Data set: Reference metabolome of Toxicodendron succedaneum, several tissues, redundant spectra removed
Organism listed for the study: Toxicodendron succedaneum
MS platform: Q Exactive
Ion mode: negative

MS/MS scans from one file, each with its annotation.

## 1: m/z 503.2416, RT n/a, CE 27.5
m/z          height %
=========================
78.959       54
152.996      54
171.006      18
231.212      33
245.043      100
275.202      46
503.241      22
Fragments are those of a lysophosphatidylglycerol. Mass fits LPG 18:4, C24H41O9P, as [M-H]-.

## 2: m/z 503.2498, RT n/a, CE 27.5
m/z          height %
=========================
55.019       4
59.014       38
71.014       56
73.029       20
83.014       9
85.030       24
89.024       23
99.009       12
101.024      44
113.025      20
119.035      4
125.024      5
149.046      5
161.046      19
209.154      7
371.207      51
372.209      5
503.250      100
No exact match. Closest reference: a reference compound, CC1(C)C2CC=C(COC3OC(COC4OCC(O)(CO)C4O)C(O)C(O)C3O)C1C2 ([M-H]- 445.2079), shifted by +58.0419 (+C3H6O). Formula C24H40O11, [M-H]-.

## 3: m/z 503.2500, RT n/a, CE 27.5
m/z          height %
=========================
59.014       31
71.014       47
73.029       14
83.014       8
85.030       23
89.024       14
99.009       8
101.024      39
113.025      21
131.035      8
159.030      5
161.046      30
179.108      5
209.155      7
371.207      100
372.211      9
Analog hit: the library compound | CC1(C)C2CC=C(COC3OC(COC4OCC(O)(CO)C4O)C(O)C(O)C3O)C1C2 | [M-H]- | delta +58.0419 | +C3H6O. So [M-H]- of C24H40O11. Treat the relationship as a lead only.

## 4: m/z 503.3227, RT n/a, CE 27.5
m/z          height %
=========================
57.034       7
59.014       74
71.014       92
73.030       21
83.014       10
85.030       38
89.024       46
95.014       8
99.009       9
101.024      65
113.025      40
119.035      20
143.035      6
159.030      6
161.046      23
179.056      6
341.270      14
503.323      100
Likely formula C26H48O9 ([M-H]-, ion C26H47O9-). Estimated probability 0.90.

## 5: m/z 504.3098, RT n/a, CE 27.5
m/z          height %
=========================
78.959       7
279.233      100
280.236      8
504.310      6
Likely formula C25H48NO7P ([M-H]-, ion C25H47NO7P-). Likely class: Glycerophospholipids. Estimated probability 0.98.
Ranked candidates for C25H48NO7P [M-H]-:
  CCCCCC=CCC=CCCCCCCCC(=O)OCC(O)COP(=O)(O)OCCN(C)C (in silico) 0.13
  CCCCCC=CCC=CCCCCCCCC(=O)OC(CO)COP(=O)(O)OCCN(C)C 0.13
  other 0.74

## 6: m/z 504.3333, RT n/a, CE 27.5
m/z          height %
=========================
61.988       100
Composition C29H46NO6-; not identified further. Estimated probability 0.93.

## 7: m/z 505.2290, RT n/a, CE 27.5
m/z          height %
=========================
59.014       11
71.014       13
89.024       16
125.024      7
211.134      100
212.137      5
Composition C23H37O12-; not identified further. Estimated probability 0.98.

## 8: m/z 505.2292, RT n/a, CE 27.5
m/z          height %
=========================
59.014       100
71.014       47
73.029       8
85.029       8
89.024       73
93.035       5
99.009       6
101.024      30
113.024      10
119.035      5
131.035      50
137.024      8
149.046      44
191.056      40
Composition C23H37O12-; not identified further. Estimated probability 1.00.

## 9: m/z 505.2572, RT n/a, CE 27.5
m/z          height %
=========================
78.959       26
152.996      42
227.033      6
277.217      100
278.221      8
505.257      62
Fragments are those of a lysophosphatidylglycerol. Mass fits LPG 18:3, C24H43O9P, as [M-H]-.

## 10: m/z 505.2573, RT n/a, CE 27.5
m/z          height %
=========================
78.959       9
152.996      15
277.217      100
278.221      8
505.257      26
lysophosphatidylglycerol; LPG 18:3; C24H43O9P; [M-H]-.

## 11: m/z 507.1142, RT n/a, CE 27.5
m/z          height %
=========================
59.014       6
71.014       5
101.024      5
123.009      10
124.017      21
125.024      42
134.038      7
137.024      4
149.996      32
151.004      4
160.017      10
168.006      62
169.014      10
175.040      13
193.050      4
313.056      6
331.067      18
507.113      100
Composition C23H23O13-; not identified further. Estimated probability 1.00.

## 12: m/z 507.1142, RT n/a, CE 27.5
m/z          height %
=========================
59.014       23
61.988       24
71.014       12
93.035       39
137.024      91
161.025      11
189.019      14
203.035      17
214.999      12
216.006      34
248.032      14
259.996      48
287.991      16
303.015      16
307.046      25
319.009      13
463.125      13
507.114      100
Composition C23H23O13-; not identified further. Estimated probability 0.96.

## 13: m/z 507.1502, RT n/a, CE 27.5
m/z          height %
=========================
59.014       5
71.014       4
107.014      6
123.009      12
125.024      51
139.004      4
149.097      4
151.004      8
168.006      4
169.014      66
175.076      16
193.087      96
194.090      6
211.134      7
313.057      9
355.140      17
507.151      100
Likely formula C24H28O12 ([M-H]-, ion C24H27O12-). Estimated probability 0.95.

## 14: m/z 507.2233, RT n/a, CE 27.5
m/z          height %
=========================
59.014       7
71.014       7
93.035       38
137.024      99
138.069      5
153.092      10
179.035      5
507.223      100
Likely formula C26H36O10 ([M-H]-, ion C26H35O10-). Estimated probability 0.98.

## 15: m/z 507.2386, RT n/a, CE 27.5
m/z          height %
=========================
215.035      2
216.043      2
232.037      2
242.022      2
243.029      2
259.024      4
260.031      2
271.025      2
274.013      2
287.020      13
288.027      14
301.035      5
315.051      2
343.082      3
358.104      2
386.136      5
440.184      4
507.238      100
Likely formula C30H36O7 ([M-H]-, ion C30H35O7-). Estimated probability 0.98.

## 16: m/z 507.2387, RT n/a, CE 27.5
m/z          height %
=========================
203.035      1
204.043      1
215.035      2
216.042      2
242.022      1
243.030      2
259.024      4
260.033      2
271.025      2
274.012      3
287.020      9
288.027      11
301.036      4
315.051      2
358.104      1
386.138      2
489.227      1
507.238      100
Likely formula C30H36O7 ([M-H]-, ion C30H35O7-). Estimated probability 0.98.

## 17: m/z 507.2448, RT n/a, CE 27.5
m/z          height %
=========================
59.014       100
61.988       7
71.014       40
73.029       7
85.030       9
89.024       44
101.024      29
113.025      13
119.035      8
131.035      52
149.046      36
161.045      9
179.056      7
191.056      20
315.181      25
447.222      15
Composition C23H39O12-; not identified further. Likely class: Prenol lipids. Estimated probability 1.00.

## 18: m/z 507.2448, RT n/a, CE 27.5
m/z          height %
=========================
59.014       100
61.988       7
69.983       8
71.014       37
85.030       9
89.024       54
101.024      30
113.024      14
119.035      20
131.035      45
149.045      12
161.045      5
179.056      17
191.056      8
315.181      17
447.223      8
Likely formula C21H36O10 ([M+CH3COO]-, ion C23H39O12-). Likely class: Prenol lipids. Estimated probability 0.94.

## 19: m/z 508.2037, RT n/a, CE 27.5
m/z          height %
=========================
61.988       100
No confident match or formula.

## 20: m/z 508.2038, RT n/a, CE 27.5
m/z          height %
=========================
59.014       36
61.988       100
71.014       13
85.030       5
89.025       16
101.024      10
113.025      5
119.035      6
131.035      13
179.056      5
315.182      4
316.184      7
Level 4: C21H34NO13-.
